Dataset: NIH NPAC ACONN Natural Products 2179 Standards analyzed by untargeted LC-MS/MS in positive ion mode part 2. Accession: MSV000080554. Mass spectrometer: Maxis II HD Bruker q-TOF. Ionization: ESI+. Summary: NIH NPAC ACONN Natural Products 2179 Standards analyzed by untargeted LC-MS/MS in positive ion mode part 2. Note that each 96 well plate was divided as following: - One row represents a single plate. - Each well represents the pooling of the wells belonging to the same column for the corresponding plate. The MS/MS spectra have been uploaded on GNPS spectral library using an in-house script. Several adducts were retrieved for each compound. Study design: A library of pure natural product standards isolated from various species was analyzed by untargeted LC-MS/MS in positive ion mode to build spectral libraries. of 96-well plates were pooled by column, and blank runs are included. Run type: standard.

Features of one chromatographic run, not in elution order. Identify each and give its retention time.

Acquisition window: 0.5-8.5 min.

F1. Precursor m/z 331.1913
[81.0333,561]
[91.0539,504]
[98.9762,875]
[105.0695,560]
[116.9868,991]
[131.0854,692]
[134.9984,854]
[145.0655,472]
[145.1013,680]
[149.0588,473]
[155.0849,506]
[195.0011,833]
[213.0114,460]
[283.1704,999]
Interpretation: The ion is C20H27O4+. Estimated probability 0.99. Retention 3.55 min.

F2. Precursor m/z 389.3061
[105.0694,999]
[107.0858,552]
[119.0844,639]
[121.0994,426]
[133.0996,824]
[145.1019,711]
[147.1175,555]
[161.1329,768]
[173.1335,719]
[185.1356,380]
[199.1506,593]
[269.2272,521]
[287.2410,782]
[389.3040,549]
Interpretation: The ion is C25H41O3+. Estimated probability 0.98. Retention 3.48 min.

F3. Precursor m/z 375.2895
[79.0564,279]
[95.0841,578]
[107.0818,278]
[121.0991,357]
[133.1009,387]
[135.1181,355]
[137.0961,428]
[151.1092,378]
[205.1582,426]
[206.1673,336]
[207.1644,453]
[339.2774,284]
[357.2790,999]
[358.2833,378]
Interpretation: The ion is C24H39O3+. Estimated probability 0.98. Retention 4.23 min.

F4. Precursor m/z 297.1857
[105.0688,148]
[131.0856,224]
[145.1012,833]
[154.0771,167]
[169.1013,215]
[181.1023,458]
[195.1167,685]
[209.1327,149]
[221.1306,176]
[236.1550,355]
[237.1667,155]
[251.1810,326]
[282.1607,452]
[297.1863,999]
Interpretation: The ion is C20H25O2+. Estimated probability 1.00. Retention 2.96 min.
Candidates, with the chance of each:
15-Hydroxy-6-en-dehydroabietic acid, CC(C)(O)c1ccc2c(c1)C=CC1C(C)(C(=O)O)CCCC21C as [M+H-H2O]+, p=7%
C=C(C)c1ccc2c(c1)C=CC1C(C)(C(=O)O)CCCC21C as [M+H]+, p=5%
not listed, p=88%

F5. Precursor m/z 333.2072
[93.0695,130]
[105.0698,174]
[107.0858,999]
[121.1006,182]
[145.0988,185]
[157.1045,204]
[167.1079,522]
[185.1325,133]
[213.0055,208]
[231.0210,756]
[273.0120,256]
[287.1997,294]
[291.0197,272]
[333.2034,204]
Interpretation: The ion is C20H29O4+. Estimated probability 0.97. Retention 3.35 min.

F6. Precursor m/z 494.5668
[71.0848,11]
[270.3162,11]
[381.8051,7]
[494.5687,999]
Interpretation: The ion is C34H72N+. Estimated probability 0.96. Retention 5.25 min.
Candidates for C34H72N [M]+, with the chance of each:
Dihexadecyldimethylammonium, CCCCCCCCCCCCCCCC[N+](C)(C)CCCCCCCCCCCCCCCC, p=47%
CCC(CCCC(C)CCCC(C)C)CC[N+](C)(C)CCCC(C)CCCC(C)CCCC(C)C, p=4%
bis(2-hexyldecyl)-dimethylazanium, CCCCCCCCC(CCCCCC)C[N+](C)(C)CC(CCCCCC)CCCCCCCC, p=3%
not listed, p=46%

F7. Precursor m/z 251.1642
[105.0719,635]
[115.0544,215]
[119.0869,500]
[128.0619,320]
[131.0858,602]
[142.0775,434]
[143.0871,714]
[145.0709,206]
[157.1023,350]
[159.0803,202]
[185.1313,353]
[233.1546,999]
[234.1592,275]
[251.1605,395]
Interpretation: C15H22O3, seen as [M+H]+; assigned to CC1CC=C2C1CC1(O)C(=O)CC2(C)C1(C)CO. Estimated probability 1.00. Retention 2.71 min.
Candidates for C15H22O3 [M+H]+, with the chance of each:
CC1CC=C2C1CC1(O)C(=O)CC2(C)C1(C)CO, p=100%
not listed, p=0%
